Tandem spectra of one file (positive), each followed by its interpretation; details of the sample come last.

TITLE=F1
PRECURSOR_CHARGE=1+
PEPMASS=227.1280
m/z=81.0701 | relInt=69 | id=C6H9+
m/z=83.0493 | relInt=62 | id=C5H7O+
m/z=93.0700 | relInt=68 | id=C7H9+
m/z=95.0856 | relInt=59 | id=C7H11+
m/z=97.0650 | relInt=145 | id=C6H9O+
m/z=99.0444 | relInt=72 | id=C5H7O2+
m/z=99.0807 | relInt=82 | id=C6H11O+
m/z=107.0858 | relInt=143 | id=C8H11+
m/z=109.0650 | relInt=406 | id=C7H9O+
m/z=111.0443 | relInt=176 | id=C6H7O2+
m/z=111.0804 | relInt=57 | id=C7H11O+
m/z=113.0598 | relInt=150 | id=C6H9O2+
m/z=121.1014 | relInt=465 | id=C9H13+
m/z=123.0807 | relInt=1000
m/z=123.1171 | relInt=65 | id=C9H15+
m/z=135.0810 | relInt=118 | id=C9H11O+ (C3H8O3 lost)
m/z=139.0754 | relInt=55 | id=C8H11O2+ (C4H8O2 lost)
m/z=139.1122 | relInt=172 | id=C9H15O+ (C3H4O3 lost)
m/z=145.1015 | relInt=62 | id=C11H13+ (CH6O4 lost)
m/z=149.0964 | relInt=365 | id=C10H13O+ (C2H6O3 lost)
m/z=151.0755 | relInt=80 | id=C9H11O2+ (C3H8O2 lost)
m/z=163.1124 | relInt=189 | id=C11H15O+ (CH2O2 + H2O lost)
m/z=167.1074 | relInt=262 | id=C10H15O2+ (C2H4O2 lost)
m/z=169.0862 | relInt=343 | id=C9H13O3+ (C3H6O lost)
m/z=173.0964 | relInt=82 | id=C12H13O+ (3 H2O lost)
m/z=181.0860 | relInt=54 | id=C10H13O3+ (C2H6O lost)
m/z=191.1068 | relInt=148 | id=C12H15O2+ (2 H2O lost)
m/z=227.1285 | relInt=68 | id=precursor
ID: Composition C12H19O4+; not identified further. (p = 1.00). It comes off at 163 s.

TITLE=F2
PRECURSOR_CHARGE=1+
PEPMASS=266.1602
m/z=51.9069 | relInt=42
m/z=57.0341 | relInt=220 | id=C3H5O+
m/z=59.0497 | relInt=533 | id=C3H7O+
m/z=61.0290 | relInt=70 | id=C2H5O2+
m/z=67.9529 | relInt=45
m/z=71.0496 | relInt=330 | id=C4H7O+
m/z=85.0651 | relInt=54 | id=C5H9O+
m/z=89.0600 | relInt=90 | id=C4H9O2+
m/z=97.0651 | relInt=262 | id=C6H9O+
m/z=99.0443 | relInt=220 | id=C5H7O2+
m/z=101.0599 | relInt=867 | id=C5H9O2+
m/z=113.0599 | relInt=101 | id=C6H9O2+
m/z=121.1014 | relInt=457 | id=C9H13+
m/z=123.0807 | relInt=1000
m/z=131.0706 | relInt=113 | id=C6H11O3+
m/z=141.0916 | relInt=99 | id=C8H13O2+
m/z=163.0749 | relInt=61 | id=C10H11O2+
m/z=185.1237 | relInt=51
m/z=220.1702 | relInt=314
m/z=224.1280 | relInt=64
m/z=248.1644 | relInt=49
ID: Ion C11H24NO6+, likely [M+NH4]+ of C11H20O6; structure open. (p = 0.92). It comes off at 157 s.

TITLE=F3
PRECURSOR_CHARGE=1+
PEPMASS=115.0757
m/z=55.0547 | relInt=253 | id=C4H7+ (C2H4O2 lost)
m/z=57.0341 | relInt=318 | id=C3H5O+ (C3H6O lost)
m/z=59.0496 | relInt=95 | id=C3H7O+ (C3H4O lost)
m/z=69.0703 | relInt=246 | id=C5H9+ (CH2O2 lost)
m/z=70.0655 | relInt=67
m/z=71.0294 | relInt=104
m/z=72.0812 | relInt=51
m/z=73.0651 | relInt=45 | id=C4H9O+ (C2H2O lost)
m/z=75.0445 | relInt=67 | id=C3H7O2+ (C3H4 lost)
m/z=79.0544 | relInt=121 | id=C6H7+ (2 H2O lost)
m/z=97.0650 | relInt=1000 | id=C6H9O+ (H2O lost)
m/z=115.0756 | relInt=307 | id=precursor
ID: Composition C6H11O2+; not identified further. (p = 1.00). It comes off at 160 s.

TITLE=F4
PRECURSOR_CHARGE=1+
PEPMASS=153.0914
m/z=58.0657 | relInt=50
m/z=59.0736 | relInt=45
m/z=79.0544 | relInt=41 | id=C6H7+ (C3H6O2 lost)
m/z=93.0701 | relInt=625 | id=C7H9+ (C2H4O2 lost)
m/z=95.0493 | relInt=116 | id=C6H7O+ (C3H6O lost)
m/z=102.0221 | relInt=45
m/z=107.0857 | relInt=96 | id=C8H11+ (CH2O2 lost)
m/z=111.0444 | relInt=138 | id=C6H7O2+ (C3H6 lost)
m/z=111.0807 | relInt=1000 | id=C7H11O+ (C2H2O lost)
m/z=112.0061 | relInt=92
m/z=112.0838 | relInt=45
m/z=124.0761 | relInt=96
m/z=125.0968 | relInt=69 | id=C8H13O+ (CO lost)
m/z=130.0170 | relInt=146
m/z=135.0805 | relInt=66 | id=C9H11O+ (H2O lost)
m/z=153.0914 | relInt=313 | id=precursor
ID: Composition C9H13O2+; not identified further. (p = 0.99). It comes off at 162 s.

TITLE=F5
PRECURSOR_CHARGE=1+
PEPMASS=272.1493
m/z=97.0651 | relInt=64 | id=C6H9O+
m/z=101.0599 | relInt=95 | id=C5H9O2+
m/z=107.0856 | relInt=62 | id=C8H11+
m/z=109.0651 | relInt=212 | id=C7H9O+
m/z=111.0443 | relInt=989 | id=C6H7O2+
m/z=115.0759 | relInt=52 | id=C6H11O2+
m/z=121.1014 | relInt=130 | id=C9H13+
m/z=123.0808 | relInt=97
m/z=123.1173 | relInt=79 | id=C9H15+
m/z=125.0599 | relInt=40 | id=C7H9O2+
m/z=127.0757 | relInt=67 | id=C7H11O2+
m/z=139.1122 | relInt=175 | id=C9H15O+
m/z=149.0961 | relInt=91 | id=C10H13O+
m/z=153.0915 | relInt=55 | id=C9H13O2+
m/z=167.1070 | relInt=1000 | id=C10H15O2+
m/z=173.0966 | relInt=93 | id=C12H13O+ (CH9NO4 lost)
m/z=177.0913 | relInt=88 | id=C11H13O2+ (C2H9NO3 lost)
m/z=179.0712 | relInt=50 | id=C10H11O3+ (C3H11NO2 lost)
m/z=191.1072 | relInt=228 | id=C12H15O2+ (CH7NO3 lost)
m/z=195.1027 | relInt=60 | id=C11H15O3+ (C2H7NO2 lost)
m/z=197.0800 | relInt=57
m/z=201.0919 | relInt=104 | id=C13H13O2+ (H9NO3 lost)
m/z=209.1172 | relInt=223 | id=C12H17O3+ (CH5NO2 lost)
m/z=219.1016 | relInt=297 | id=C13H15O3+ (2 H2O + NH3 lost)
m/z=237.1124 | relInt=208 | id=C13H17O4+ (H2O + NH3 lost)
m/z=255.1230 | relInt=238 | id=C13H19O5+ (NH3 lost)
ID: Ion C13H22NO5+, likely [M+NH4]+ of C13H18O5; structure open. (p = 0.97). It comes off at 160 s.

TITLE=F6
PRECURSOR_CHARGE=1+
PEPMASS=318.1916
m/z=57.0339 | relInt=77 | id=C3H5O+
m/z=59.0498 | relInt=81 | id=C3H7O+
m/z=85.0286 | relInt=144 | id=C4H5O2+
m/z=85.0650 | relInt=68 | id=C5H9O+
m/z=95.0855 | relInt=124 | id=C7H11+
m/z=97.0650 | relInt=573 | id=C6H9O+
m/z=99.0443 | relInt=248 | id=C5H7O2+
m/z=99.0805 | relInt=208 | id=C6H11O+
m/z=101.0599 | relInt=322 | id=C5H9O2+
m/z=109.0653 | relInt=293 | id=C7H9O+
m/z=109.1017 | relInt=71 | id=C8H13+
m/z=111.0444 | relInt=134 | id=C6H7O2+
m/z=111.0806 | relInt=240 | id=C7H11O+
m/z=113.0600 | relInt=1000 | id=C6H9O2+
m/z=115.0756 | relInt=438 | id=C6H11O2+
m/z=123.0807 | relInt=354
m/z=125.0600 | relInt=253 | id=C7H9O2+
m/z=127.0756 | relInt=183 | id=C7H11O2+
m/z=137.0964 | relInt=106 | id=C9H13O+
m/z=139.0757 | relInt=290 | id=C8H11O2+
m/z=141.0550 | relInt=168 | id=C7H9O3+
m/z=141.0911 | relInt=70 | id=C8H13O2+
m/z=165.0909 | relInt=102 | id=C10H13O2+
m/z=167.0707 | relInt=87 | id=C9H11O3+
m/z=169.0864 | relInt=150 | id=C9H13O3+
m/z=179.1073 | relInt=104
m/z=183.1022 | relInt=75 | id=C10H15O3+
m/z=207.1011 | relInt=108
ID: Ion C15H28NO6+, likely [M+NH4]+ of C15H24O6; structure open. (p = 0.92). It comes off at 164 s.

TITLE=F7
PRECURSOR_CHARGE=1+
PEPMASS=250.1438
m/z=50.0159 | relInt=20
m/z=57.0340 | relInt=19 | id=C3H5O+
m/z=59.0495 | relInt=64 | id=C3H7O+
m/z=71.0495 | relInt=468 | id=C4H7O+
m/z=81.9022 | relInt=19
m/z=90.0480 | relInt=21
m/z=101.0594 | relInt=25 | id=C5H9O2+
m/z=123.0807 | relInt=30
m/z=152.1069 | relInt=29 | id=C9H14NO+ (C5H6O2 lost)
m/z=167.1069 | relInt=21 | id=C10H15O2+ (C4H5NO lost)
m/z=169.0863 | relInt=47 | id=C9H13O3+ (C5H7N lost)
m/z=180.1022 | relInt=201 | id=C10H14NO2+ (C4H6O lost)
m/z=193.0841 | relInt=26
m/z=204.1391 | relInt=31 | id=C13H18NO+ (CH2O2 lost)
m/z=222.1493 | relInt=340 | id=C13H20NO2+ (CO lost)
m/z=250.1438 | relInt=1000 | id=precursor
ID: Composition C14H20NO3+; not identified further. (p = 0.99). It comes off at 165 s.

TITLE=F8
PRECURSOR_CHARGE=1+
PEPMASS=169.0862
m/z=55.0548 | relInt=144 | id=C4H7+
m/z=69.0703 | relInt=166 | id=C5H9+
m/z=83.0858 | relInt=226 | id=C6H11+ (C3H2O3 lost)
m/z=93.0700 | relInt=302 | id=C7H9+ (C2H4O3 lost)
m/z=100.1123 | relInt=106
m/z=107.0858 | relInt=249 | id=C8H11+ (CH2O3 lost)
m/z=109.0648 | relInt=41 | id=C7H9O+ (C2H4O2 lost)
m/z=110.0684 | relInt=90
m/z=111.0442 | relInt=48 | id=C6H7O2+ (C3H6O lost)
m/z=111.0807 | relInt=1000 | id=C7H11O+ (C2H2O2 lost)
m/z=125.0965 | relInt=793 | id=C8H13O+ (CO2 lost)
m/z=153.0915 | relInt=188
ID: Composition C9H13O3+; not identified further. (p = 1.00). It comes off at 162 s.

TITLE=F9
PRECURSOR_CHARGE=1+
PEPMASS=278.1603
m/z=55.0547 | relInt=64 | id=C4H7+
m/z=57.0341 | relInt=60 | id=C3H5O+
m/z=59.0497 | relInt=53 | id=C3H7O+
m/z=69.0704 | relInt=174 | id=C5H9+
m/z=97.0650 | relInt=1000 | id=C6H9O+
m/z=98.0683 | relInt=57
m/z=101.0600 | relInt=131 | id=C5H9O2+
m/z=109.0650 | relInt=82 | id=C7H9O+
m/z=115.0757 | relInt=955 | id=C6H11O2+
m/z=116.0790 | relInt=54
m/z=123.0810 | relInt=102
m/z=125.0602 | relInt=351 | id=C7H9O2+
m/z=143.0709 | relInt=64 | id=C7H11O3+
m/z=165.0917 | relInt=61 | id=C10H13O2+
m/z=169.0857 | relInt=66 | id=C9H13O3+
m/z=181.1232 | relInt=61 | id=C11H17O2+ (CH7NO4 lost)
ID: Ion C12H24NO6+, likely [M+NH4]+ of C12H20O6; structure open. (p = 0.92). It comes off at 161 s.

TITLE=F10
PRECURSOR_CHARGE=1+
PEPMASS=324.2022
m/z=55.0547 | relInt=215 | id=C4H7+
m/z=57.0340 | relInt=168 | id=C3H5O+
m/z=59.0497 | relInt=332 | id=C3H7O+
m/z=67.0548 | relInt=160 | id=C5H7+
m/z=69.0703 | relInt=259 | id=C5H9+
m/z=70.0656 | relInt=73
m/z=71.0496 | relInt=205 | id=C4H7O+
m/z=73.0652 | relInt=92 | id=C4H9O+
m/z=79.0546 | relInt=139 | id=C6H7+
m/z=83.0496 | relInt=75 | id=C5H7O+
m/z=85.0652 | relInt=70 | id=C5H9O+
m/z=93.0701 | relInt=117 | id=C7H9+
m/z=95.0492 | relInt=105 | id=C6H7O+
m/z=95.0856 | relInt=749 | id=C7H11+
m/z=97.0650 | relInt=1000 | id=C6H9O+
m/z=99.0444 | relInt=415 | id=C5H7O2+
m/z=101.0600 | relInt=473 | id=C5H9O2+
m/z=109.1012 | relInt=63 | id=C8H13+
m/z=111.0806 | relInt=272 | id=C7H11O+
m/z=113.0598 | relInt=763 | id=C6H9O2+
m/z=115.0755 | relInt=192 | id=C6H11O2+
m/z=121.1015 | relInt=199 | id=C9H13+
m/z=123.0806 | relInt=333
m/z=125.0604 | relInt=84 | id=C7H9O2+
m/z=131.0708 | relInt=711 | id=C6H11O3+
m/z=137.0963 | relInt=143 | id=C9H13O+
m/z=179.1069 | relInt=73 | id=C11H15O2+
m/z=284.8044 | relInt=67
ID: Ion C14H30NO7+, likely [M+NH4]+ of C14H26O7; structure open. (p = 0.92). It comes off at 163 s.

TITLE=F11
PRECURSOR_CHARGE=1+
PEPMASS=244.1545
m/z=69.0703 | relInt=102 | id=C5H9+
m/z=81.0701 | relInt=106 | id=C6H9+
m/z=97.0649 | relInt=363 | id=C6H9O+
m/z=99.0443 | relInt=98 | id=C5H7O2+
m/z=101.0600 | relInt=217 | id=C5H9O2+
m/z=107.0858 | relInt=90 | id=C8H11+
m/z=109.0651 | relInt=460 | id=C7H9O+
m/z=111.0443 | relInt=281 | id=C6H7O2+
m/z=113.0600 | relInt=238 | id=C6H9O2+
m/z=115.0757 | relInt=106 | id=C6H11O2+
m/z=121.1015 | relInt=518 | id=C9H13+
m/z=123.0807 | relInt=1000
m/z=125.0600 | relInt=92 | id=C7H9O2+
m/z=135.0808 | relInt=120 | id=C9H11O+
m/z=137.0965 | relInt=124 | id=C9H13O+
m/z=139.1122 | relInt=171 | id=C9H15O+
m/z=145.1019 | relInt=81 | id=C11H13+ (CH9NO4 lost)
m/z=149.0965 | relInt=482 | id=C10H13O+ (C2H9NO3 lost)
m/z=151.0756 | relInt=118 | id=C9H11O2+ (C3H11NO2 lost)
m/z=163.1119 | relInt=155 | id=C11H15O+ (CH7NO3 lost)
m/z=165.0912 | relInt=79 | id=C10H13O2+ (C2H9NO2 lost)
m/z=167.0699 | relInt=81 | id=C9H11O3+ (C3H11NO lost)
m/z=167.1070 | relInt=868 | id=C10H15O2+ (C2H7NO2 lost)
m/z=169.0863 | relInt=809 | id=C9H13O3+ (C3H9NO lost)
m/z=181.1222 | relInt=120 | id=C11H17O2+ (CH5NO2 lost)
m/z=191.1071 | relInt=133 | id=C12H15O2+ (2 H2O + NH3 lost)
m/z=209.1176 | relInt=141 | id=C12H17O3+ (H2O + NH3 lost)
m/z=227.1278 | relInt=101 | id=C12H19O4+ (NH3 lost)
ID: Composition C12H22NO4+; not identified further. (p = 1.00). It comes off at 164 s.

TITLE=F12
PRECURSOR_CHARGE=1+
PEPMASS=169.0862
m/z=79.0544 | relInt=65 | id=C6H7+ (C3H6O3 lost)
m/z=81.0701 | relInt=334 | id=C6H9+ (C3H4O3 lost)
m/z=99.0804 | relInt=49 | id=C6H11O+ (C3H2O2 lost)
m/z=109.0651 | relInt=1000 | id=C7H9O+ (C2H4O2 lost)
m/z=111.0443 | relInt=238 | id=C6H7O2+ (C3H6O lost)
m/z=123.0807 | relInt=356
m/z=127.0756 | relInt=123 | id=C7H11O2+ (C2H2O lost)
m/z=151.0755 | relInt=52 | id=C9H11O2+ (H2O lost)
m/z=169.0864 | relInt=170 | id=precursor
ID: Composition C9H13O3+; not identified further. (p = 1.00). It comes off at 164 s.

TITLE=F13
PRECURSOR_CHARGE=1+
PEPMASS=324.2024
m/z=55.0548 | relInt=224 | id=C4H7+
m/z=57.0340 | relInt=173 | id=C3H5O+
m/z=59.0496 | relInt=346 | id=C3H7O+
m/z=67.0547 | relInt=115 | id=C5H7+
m/z=69.0704 | relInt=134 | id=C5H9+
m/z=71.0495 | relInt=197 | id=C4H7O+
m/z=73.0654 | relInt=110 | id=C4H9O+
m/z=75.0446 | relInt=64 | id=C3H7O2+
m/z=83.0495 | relInt=80 | id=C5H7O+
m/z=85.0289 | relInt=65 | id=C4H5O2+
m/z=93.0700 | relInt=131 | id=C7H9+
m/z=95.0856 | relInt=610 | id=C7H11+
m/z=97.0650 | relInt=1000 | id=C6H9O+
m/z=98.0684 | relInt=87
m/z=99.0441 | relInt=339 | id=C5H7O2+
m/z=99.0807 | relInt=119 | id=C6H11O+
m/z=101.0600 | relInt=419 | id=C5H9O2+
m/z=102.0632 | relInt=76
m/z=111.0806 | relInt=108 | id=C7H11O+
m/z=113.0598 | relInt=356 | id=C6H9O2+
m/z=115.0755 | relInt=183 | id=C6H11O2+
m/z=123.0807 | relInt=293
m/z=131.0707 | relInt=744 | id=C6H11O3+
m/z=137.0966 | relInt=164 | id=C9H13O+
m/z=141.0920 | relInt=83 | id=C8H13O2+
m/z=209.0780 | relInt=76
m/z=265.1054 | relInt=97
ID: Ion C14H30NO7+, likely [M+NH4]+ of C14H26O7; structure open. (p = 0.92). It comes off at 158 s.

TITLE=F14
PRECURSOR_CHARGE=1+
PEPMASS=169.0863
m/z=72.0812 | relInt=181
m/z=81.0701 | relInt=312 | id=C6H9+ (C3H4O3 lost)
m/z=109.0651 | relInt=1000 | id=C7H9O+ (C2H4O2 lost)
m/z=111.0444 | relInt=258 | id=C6H7O2+ (C3H6O lost)
m/z=123.0808 | relInt=369
m/z=127.0757 | relInt=145 | id=C7H11O2+ (C2H2O lost)
m/z=151.0759 | relInt=45 | id=C9H11O2+ (H2O lost)
m/z=169.0865 | relInt=129 | id=precursor
ID: Composition C9H13O3+; not identified further. (p = 1.00). It comes off at 159 s.

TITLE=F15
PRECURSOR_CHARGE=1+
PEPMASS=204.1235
m/z=81.0701 | relInt=111 | id=C6H9+
m/z=109.0651 | relInt=1000 | id=C7H9O+ (C2H9NO3 lost)
m/z=111.0443 | relInt=128 | id=C6H7O2+ (C3H11NO2 lost)
m/z=113.0600 | relInt=47 | id=C6H9O2+ (C3H9NO2 lost)
m/z=123.0806 | relInt=226
m/z=127.0757 | relInt=260 | id=C7H11O2+ (C2H7NO2 lost)
m/z=141.0913 | relInt=129 | id=C8H13O2+ (CH5NO2 lost)
m/z=169.0862 | relInt=703 | id=C9H13O3+ (H2O + NH3 lost)
m/z=169.1224 | relInt=41
m/z=170.0896 | relInt=50
m/z=187.0969 | relInt=63 | id=C9H15O4+ (NH3 lost)
ID: Composition C9H18NO4+; not identified further. (p = 1.00). It comes off at 164 s.

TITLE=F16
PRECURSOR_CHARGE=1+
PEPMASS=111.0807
m/z=54.0814 | relInt=16
m/z=55.0186 | relInt=21 | id=C3H3O+ (C4H8 lost)
m/z=55.0548 | relInt=153 | id=C4H7+ (C3H4O lost)
m/z=69.0450 | relInt=23
m/z=83.0857 | relInt=53 | id=C6H11+ (CO lost)
m/z=86.9931 | relInt=40
m/z=91.0542 | relInt=44
m/z=93.0701 | relInt=203 | id=C7H9+ (H2O lost)
m/z=95.0493 | relInt=40 | id=C6H7O+ (CH4 lost)
m/z=100.0245 | relInt=29
m/z=105.0036 | relInt=45
m/z=111.0807 | relInt=1000 | id=precursor
ID: Composition C7H11O+; not identified further. (p = 1.00). It comes off at 161 s.

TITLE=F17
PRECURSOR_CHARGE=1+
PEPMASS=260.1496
m/z=95.0858 | relInt=556 | id=C7H11+
m/z=97.0650 | relInt=947 | id=C6H9O+
m/z=99.0444 | relInt=140 | id=C5H7O2+
m/z=101.0601 | relInt=149 | id=C5H9O2+
m/z=107.0856 | relInt=204 | id=C8H11+
m/z=109.0650 | relInt=530 | id=C7H9O+
m/z=109.1018 | relInt=387 | id=C8H13+
m/z=111.0443 | relInt=271 | id=C6H7O2+
m/z=113.0601 | relInt=240 | id=C6H9O2+
m/z=115.0758 | relInt=432 | id=C6H11O2+
m/z=119.0859 | relInt=134 | id=C9H11+
m/z=121.1015 | relInt=260 | id=C9H13+
m/z=123.0807 | relInt=860
m/z=125.0598 | relInt=218 | id=C7H9O2+
m/z=137.0967 | relInt=773 | id=C9H13O+
m/z=139.0759 | relInt=222 | id=C8H11O2+
m/z=147.0807 | relInt=267 | id=C10H11O+
m/z=161.0964 | relInt=186 | id=C11H13O+ (CH9NO4 lost)
m/z=165.0915 | relInt=664 | id=C10H13O2+ (C2H9NO3 lost)
m/z=167.0706 | relInt=810 | id=C9H11O3+ (C3H11NO2 lost)
m/z=169.0863 | relInt=435 | id=C9H13O3+ (C3H9NO2 lost)
m/z=179.1072 | relInt=1000 | id=C11H15O2+ (CH7NO3 lost)
m/z=183.1017 | relInt=413 | id=C10H15O3+ (C2H7NO2 lost)
m/z=185.0816 | relInt=575 | id=C9H13O4+ (C3H9NO lost)
m/z=189.0917 | relInt=146 | id=C12H13O2+ (H9NO3 lost)
m/z=197.1181 | relInt=183 | id=C11H17O3+ (CH5NO2 lost)
m/z=207.1018 | relInt=693 | id=C12H15O3+ (2 H2O + NH3 lost)
m/z=225.1126 | relInt=414 | id=C12H17O4+ (H2O + NH3 lost)
ID: Ion C12H22NO5+, likely [M+NH4]+ of C12H18O5; structure open. (p = 0.95). It comes off at 161 s.

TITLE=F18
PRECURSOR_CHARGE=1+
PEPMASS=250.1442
m/z=71.0494 | relInt=33 | id=C4H7O+
m/z=85.9937 | relInt=16
m/z=164.1079 | relInt=19 | id=C10H14NO+ (C4H6O2 lost)
m/z=172.1126 | relInt=23 | id=C12H14N+ (C2H6O3 lost)
m/z=176.0706 | relInt=22 | id=C10H10NO2+ (C4H10O lost)
m/z=178.0859 | relInt=86 | id=C10H12NO2+ (C4H8O lost)
m/z=178.1231 | relInt=25 | id=C11H16NO+ (C3H4O2 lost)
m/z=180.1025 | relInt=30 | id=C10H14NO2+ (C4H6O lost)
m/z=190.1232 | relInt=47 | id=C12H16NO+ (C2H4O2 lost)
m/z=191.1305 | relInt=26
m/z=192.1021 | relInt=17 | id=C11H14NO2+ (C3H6O lost)
m/z=192.1389 | relInt=74 | id=C12H18NO+ (C2H2O2 lost)
m/z=206.1188 | relInt=89 | id=C12H16NO2+ (C2H4O lost)
m/z=218.1177 | relInt=322 | id=C13H16NO2+ (CH4O lost)
m/z=219.1217 | relInt=26
m/z=220.1334 | relInt=310 | id=C13H18NO2+ (CH2O lost)
m/z=222.1494 | relInt=340 | id=C13H20NO2+ (CO lost)
m/z=223.1465 | relInt=16
m/z=250.1441 | relInt=1000 | id=precursor
ID: Composition C14H20NO3+; not identified further. (p = 0.99). It comes off at 159 s.

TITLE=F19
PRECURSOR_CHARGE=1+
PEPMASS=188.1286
m/z=55.0548 | relInt=68 | id=C4H7+
m/z=69.0703 | relInt=96 | id=C5H9+
m/z=83.0858 | relInt=190 | id=C6H11+
m/z=93.0701 | relInt=135 | id=C7H9+ (C2H9NO3 lost)
m/z=107.0856 | relInt=96 | id=C8H11+ (CH7NO3 lost)
m/z=109.0652 | relInt=130 | id=C7H9O+ (C2H9NO2 lost)
m/z=111.0807 | relInt=1000 | id=C7H11O+ (C2H7NO2 lost)
m/z=112.0839 | relInt=44
m/z=125.0965 | relInt=902 | id=C8H13O+ (CH5NO2 lost)
m/z=126.0997 | relInt=45
m/z=127.0755 | relInt=51 | id=C7H11O2+ (C2H7NO lost)
m/z=153.0913 | relInt=570 | id=C9H13O2+ (H2O + NH3 lost)
m/z=154.0945 | relInt=48
m/z=171.1020 | relInt=122 | id=C9H15O3+ (NH3 lost)
ID: Composition C9H18NO3+; not identified further. (p = 1.00). It comes off at 159 s.

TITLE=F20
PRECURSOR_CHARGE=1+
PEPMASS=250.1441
m/z=71.0494 | relInt=152 | id=C4H7O+
m/z=113.9262 | relInt=37
m/z=137.1449 | relInt=37
m/z=178.0864 | relInt=141 | id=C10H12NO2+ (C4H8O lost)
m/z=178.1225 | relInt=46 | id=C11H16NO+ (C3H4O2 lost)
m/z=180.1022 | relInt=50 | id=C10H14NO2+ (C4H6O lost)
m/z=192.1396 | relInt=81 | id=C12H18NO+ (C2H2O2 lost)
m/z=206.1181 | relInt=212 | id=C12H16NO2+ (C2H4O lost)
m/z=218.1181 | relInt=275 | id=C13H16NO2+ (CH4O lost)
m/z=219.1214 | relInt=82
m/z=220.1337 | relInt=285 | id=C13H18NO2+ (CH2O lost)
m/z=221.1360 | relInt=58
m/z=222.1490 | relInt=343 | id=C13H20NO2+ (CO lost)
m/z=223.1477 | relInt=55
m/z=250.1440 | relInt=1000 | id=precursor
ID: Composition C14H20NO3+; not identified further. (p = 0.99). It comes off at 160 s.

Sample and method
Organism or sample type: Homo sapiens
Mass spectrometer: Q Exactive
Treatment: peroxymonosulfate bleaching
Material: tooth crown (enamel and dentin)
Method: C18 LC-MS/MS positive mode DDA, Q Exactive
Project: phase 3 300 human teeth samples
Keywords: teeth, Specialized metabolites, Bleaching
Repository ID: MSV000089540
